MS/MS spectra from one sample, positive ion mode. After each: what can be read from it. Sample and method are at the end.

dict(spectrum="F1", parentMz=516.2442, z="1+", mz_values=[81.070,83.049,87.044,89.060,97.065,99.044,99.080,111.044,129.055,133.086,149.023,155.070,173.081,217.107,237.077,365.123,453.176,516.238], intensity_values=[41,40,77,320,42,189,75,108,63,99,805,225,999,481,92,45,153,52], assignment=["C6H9+","","C4H7O2+","C4H9O2+","C6H9O+","C5H7O2+","C6H11O+","C6H7O2+","C6H9O3+","C6H13O3+","C8H5O3+","C8H11O3+","C8H13O4+","C10H17O5+","C12H13O5+","","C22H29O10+ (loss of C2H9NO)",""])
Interpretation: Likely formula C24H34O11 ([M+NH4]+, ion C24H38NO11+). Confidence 0.80. RT 396 s.

dict(spectrum="F2", parentMz=398.2176, z="1+", mz_values=[101.060,150.092,178.086,217.122,253.159,255.175,261.112,271.169,273.186,299.164,317.139,317.175,327.160,345.170,363.143,363.181,381.146,381.195], intensity_values=[194,121,548,106,185,192,180,184,135,192,91,654,103,654,170,999,116,236], assignment=["C5H9O2+","C9H12NO+","C10H12NO2+","C14H17O2+","C18H21O+","C18H23O+","","C18H23O2+","C18H25O2+","C19H23O3+ (loss of CH9NO4)","C18H21O5+ (loss of C2H11NO2)","C19H25O4+ (loss of CH7NO3)","C20H23O4+ (loss of H9NO3)","C20H25O5+ (loss of 2 H2O + NH3)","","C20H27O6+ (loss of H2O + NH3)","",""])
Interpretation: Ion formula C20H32NO7+; adduct and structure open. Confidence 1.00. RT 399 s.

dict(spectrum="F3", parentMz=370.1864, z="1+", mz_values=[89.060,133.086,177.113,243.138,271.134,271.170,289.144,289.179,293.140,307.154,317.138,317.174,325.129,335.149,335.186,353.159,353.197,370.190], intensity_values=[999,399,257,209,214,214,516,239,221,375,367,332,706,829,573,477,236,433], assignment=["C4H9O2+","C6H13O3+","C8H17O4+","C16H19O2+","C17H19O3+ (loss of CH9NO4)","","C17H21O4+ (loss of CH7NO3)","","","C17H23O5+ (loss of CH5NO2)","C18H21O5+ (loss of 2 H2O + NH3)","","C16H21O7+ (loss of C2H7N)","C18H23O6+ (loss of H2O + NH3)","","C18H25O7+ (loss of NH3)","","precursor"])
Interpretation: Likely formula C18H24O7 ([M+NH4]+, ion C18H28NO7+). Confidence 0.99. RT 397 s.

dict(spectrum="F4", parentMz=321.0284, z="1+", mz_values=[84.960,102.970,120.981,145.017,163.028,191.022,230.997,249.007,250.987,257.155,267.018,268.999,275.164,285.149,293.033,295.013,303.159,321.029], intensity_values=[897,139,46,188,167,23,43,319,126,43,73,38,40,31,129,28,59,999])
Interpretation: No annotation. RT 400 s.

dict(spectrum="F5", parentMz=225.1851, z="1+", mz_values=[81.070,93.070,95.086,97.065,105.034,107.086,109.065,109.101,111.080,119.086,121.101,133.101,139.075,147.117,149.096,161.133,163.076,207.138], intensity_values=[73,63,88,999,146,129,97,78,73,74,102,72,136,94,92,69,81,122], assignment=["C6H9+","C7H9+","C7H11+","C6H9O+","","C8H11+","C7H9O+","C8H13+","C7H11O+","C9H11+","C9H13+","","C8H11O2+ (loss of C6H14)","C11H15+ (loss of C3H10O2)","","C12H17+ (loss of C2H8O2)","",""])
Interpretation: Likely formula C14H24O2 ([M+H]+, ion C14H25O2+). Confidence 0.87. RT 396 s.

dict(spectrum="F6", parentMz=325.1284, z="1+", mz_values=[86.097,89.060,133.086,149.024,177.112,193.050,325.129], intensity_values=[21,999,279,69,116,121,42], assignment=["","C4H9O2+","C6H13O3+","C8H5O3+","C8H17O4+","C10H9O4+","precursor"])
Interpretation: Ion formula C16H21O7+; adduct and structure open. Class: Benzene and substituted derivatives. Confidence 0.96. RT 397 s.

dict(spectrum="F7", parentMz=488.2132, z="1+", mz_values=[83.049,89.060,101.060,111.044,129.055,149.024,155.070,173.081,193.050,217.107,237.076,261.134,453.175], intensity_values=[28,167,34,116,42,651,211,999,23,279,53,30,56], assignment=["","C4H9O2+","","C6H7O2+","C6H9O3+","C8H5O3+","C8H11O3+","C8H13O4+","","C10H17O5+","C12H13O5+","","C22H29O10+ (loss of H2O + NH3)"])
Interpretation: Likely formula C22H30O11 ([M+NH4]+, ion C22H34NO11+). Confidence 0.98. RT 395 s.

dict(spectrum="F8", parentMz=226.1804, z="1+", mz_values=[81.070,93.070,97.065,107.086,121.101,149.133,184.170,226.180], intensity_values=[27,30,28,26,21,190,999,537], assignment=["","","","","","C11H17+ (loss of C2H7NO2)","C11H22NO+ (loss of C2H2O)","precursor"])
Interpretation: Ion formula C13H24NO2+; adduct and structure open. Confidence 1.00. RT 399 s.

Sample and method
Source given for the study: environmental samples
Instrument: Q Exactive
Sample: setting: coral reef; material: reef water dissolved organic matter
Data set: Moorea2021 Diel PearlJam Recharge
Repository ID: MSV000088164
